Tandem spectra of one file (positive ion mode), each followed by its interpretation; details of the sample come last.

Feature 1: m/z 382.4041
55.0551 6 [C4H7+]; 57.0707 28 [C4H9+]; 58.0659 44 [C3H8N+]; 60.0453 30 [C2H6NO+]; 69.0705 6 [C5H9+]; 71.0863 22 [C5H11+]; 74.0607 38 [C3H8NO+]; 81.0703 10 [C6H9+]; 83.0859 6 [C6H11+]; 85.1017 17 [C6H13+]; 92.0241 6; 97.1014 5 [C7H13+]; 100.0761 100 [C5H10NO+]; 282.3155 48 [C19H40N+ (loss of C6H12O)]; 296.3308 51; 298.3101 15; 338.3776 26; 352.3913 20; 382.4039 999 [C25H52NO+ (precursor)].
Assignment: Ion formula C25H52NO+; adduct and structure open. Confidence 0.94. RT = 918 s

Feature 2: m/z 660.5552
67.0550 217 [C5H7+]; 69.0706 202 [C5H9+]; 79.0549 123 [C6H7+]; 81.0705 276 [C6H9+]; 83.0861 166 [C6H11+]; 91.0547 134 [C7H7+]; 93.0704 147 [C7H9+]; 95.0860 270 [C7H11+]; 97.1016 105 [C7H13+]; 105.0702 106 [C8H9+]; 107.0858 99 [C8H11+]; 109.1015 120 [C8H13+]; 119.0856 121 [C9H11+]; 121.1013 176 [C9H13+]; 131.0858 76 [C10H11+]; 133.1013 114 [C10H13+]; 135.1167 107 [C10H15+]; 145.1012 59 [C11H13+]; 171.1167 61 [C13H15+]; 203.1794 120 [C15H23+]; 269.2261 118; 287.2367 192; 337.2734 90; 339.2891 999; 340.2925 95; 361.2731 135; 625.5193 105 [C41H69O4+ (loss of H2O + NH3)]; 643.5291 64.
Assignment: Head-group and chain ions give diacylglycerol: DG 18:1_20:4, C41H70O5, [M+NH4]+. Chain lengths come from the fragments; sn-positions and double-bond positions are open. RT = 920 s

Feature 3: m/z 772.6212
60.0816 33; 86.0970 176 [C5H12N+]; 124.9999 90 [C2H6O4P+]; 184.0732 999 [C5H15NO4P+]; 772.6204 104 [C44H87NO7P+ (precursor)].
Assignment: [M+H]+ of PC O-36:2, C44H86NO7P (rule-based lipid annotation). Sum composition; the individual chains are not resolved. RT = 920 s

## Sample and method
Species: Homo sapiens
Mass spectrometer: Q-Exactive MS
Study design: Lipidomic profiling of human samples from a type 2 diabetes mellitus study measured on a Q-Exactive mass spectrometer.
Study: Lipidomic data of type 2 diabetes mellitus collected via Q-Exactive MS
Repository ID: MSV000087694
